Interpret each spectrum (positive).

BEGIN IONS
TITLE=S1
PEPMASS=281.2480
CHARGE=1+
147.1172 999 C11H15+
161.1333 697
149.1325 518 C11H17+
175.1480 430
245.2263 417 C18H29+ (loss of 2 H2O)
163.1483 392 C12H19+
151.1111 265 C10H15O+
189.1629 230
179.1420 187
153.1281 185 C10H17O+
END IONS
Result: Likely formula C18H32O2 ([M+H]+, ion C18H33O2+). Confidence 0.91. Retention 170 s.

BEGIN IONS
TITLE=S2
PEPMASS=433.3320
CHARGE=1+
355.2641 999 C24H35O2+ (loss of C3H10O2)
397.3098 557 C27H41O2+ (loss of 2 H2O)
213.1638 286 C16H21+
356.2680 264
245.1552 254
398.3152 246
337.2541 227
199.1482 206 C15H19+
227.1801 198 C17H23+
159.1162 187 C12H15+
END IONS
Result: The ion is C27H45O4+. Class: Steroids and steroid derivatives. Confidence 0.98. Retention 276 s.
Structure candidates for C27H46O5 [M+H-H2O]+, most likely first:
  0.39 CC(C)OC(=O)CCC(C)C1CCC2C3C(O)CC4CC(O)CCC4(C)C3CC(O)C12C
  0.12 CCCOC(=O)CCC(C)C1CCC2C3C(O)CC4CC(O)CCC4(C)C3CC(O)C12C
  0.04 CC(C)OC1CC2CC(O)CCC2(C)C2CC(O)C3(C)C(C(C)CCC(=O)O)CCC3C12
  0.04 CC(C)OC1CCC2(C)C(C1)CC(O)C1C2CC(O)C2(C)C(C(C)CCC(=O)O)CCC12
  0.41 other

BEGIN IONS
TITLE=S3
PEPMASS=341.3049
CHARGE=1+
147.1163 999 C11H15+
161.1328 810 C12H17+
245.2274 733
149.1322 522 C11H17+
263.2378 471 C18H31O+ (loss of C3H10O2)
175.1482 458 C13H19+
163.1487 446 C12H19+
151.1124 375 C10H15O+
165.1275 338 C11H17O+
189.1641 292
END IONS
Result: Likely formula C21H40O3 ([M+H]+, ion C21H41O3+). Class: Fatty Acyls. Confidence 1.00. Retention 281 s.
Structure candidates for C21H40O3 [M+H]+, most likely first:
  0.10 12-propan-2-yloxyoctadec-9-enoic acid, CCCCCCC(CC=CCCCCCCCC(=O)O)OC(C)C
  0.90 other

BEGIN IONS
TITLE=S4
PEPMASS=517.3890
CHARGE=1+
355.2637 999 C24H35O2+
356.2666 291
213.1638 116 C16H21+
245.1540 90 C16H21O2+
337.2528 71
247.1682 69 C16H23O2+
159.1164 68 C12H15+
273.1849 51 C18H25O2+
145.1003 50 C11H13+
199.1477 50 C15H19+
END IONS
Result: The ion is C32H53O5+. Class: Steroids and steroid derivatives. Confidence 0.92. Retention 285 s.
Structure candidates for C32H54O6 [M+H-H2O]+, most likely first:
  0.15 CCCCCCCC(=O)OC1CCC2(C)C(C1)CC(O)C1C2CC(O)C2(C)C(C(C)CCC(=O)O)CCC12
  0.03 CCC(C)C(=O)OC1CCC2(C)C(C1)CC(O)C1C2CC(O)C2(C)C(C(C)CCC(=O)OC(C)C)CCC12 (in silico)
  0.82 other

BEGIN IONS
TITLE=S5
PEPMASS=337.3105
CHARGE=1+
147.1169 999 C11H15+
245.2270 931
161.1325 746 C12H17+
149.1323 517 C11H17+
263.2368 440 C18H31O+ (loss of C4H10O)
175.1488 396 C13H19+
151.1120 356 C10H15O+
163.1487 354 C12H19+
189.1647 278
165.1271 221 C11H17O+
END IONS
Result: Likely formula C22H40O2 ([M+H]+, ion C22H41O2+). Confidence 0.97. Retention 302 s.

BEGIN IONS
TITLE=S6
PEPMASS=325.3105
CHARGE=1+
149.1318 999 C11H17+
247.2419 943 C18H31+ (loss of C3H10O2)
265.2522 639 C18H33O+ (loss of C3H8O)
163.1486 621 C12H19+
177.1630 508 C13H21+
153.1277 481 C10H17O+
191.1788 440
167.1422 286 C11H19O+
181.1576 173
151.1482 143 C11H19+
END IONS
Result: Likely formula C21H40O2 ([M+H]+, ion C21H41O2+). Confidence 0.91. Retention 302 s.

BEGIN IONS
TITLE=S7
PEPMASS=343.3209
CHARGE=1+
149.1324 999 C11H17+
247.2422 995 C18H31+ (loss of C3H12O3)
163.1482 681 C12H19+
265.2529 557 C18H33O+ (loss of C3H10O2)
177.1634 484 C13H21+
153.1271 444 C10H17O+
191.1792 349
167.1430 317 C11H19O+
181.1581 251 C12H21O+
195.1741 217
END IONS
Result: Likely formula C21H42O3 ([M+H]+, ion C21H43O3+). Class: Fatty Acyls. Confidence 0.99. Retention 303 s.

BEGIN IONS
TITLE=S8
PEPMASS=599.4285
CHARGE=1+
455.3133 999 C27H44NaO4+
599.4285 856 precursor
456.3168 280
473.3246 65
457.3209 45
END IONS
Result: Likely formula C35H60O6 ([M+Na]+, ion C35H60NaO6+). Class: Steroids and steroid derivatives. Confidence 0.91. Retention 322 s.

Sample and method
MS platform: maXis
Material: synthetic acyl ester mixture with fatty acid C8:0
Run type: standard
Method: LC-MS/MS, maXis Q-ToF, positive mode
Study: Synthetic mixtures of acyl esters
Keywords: acyl esters, lipid
Accession: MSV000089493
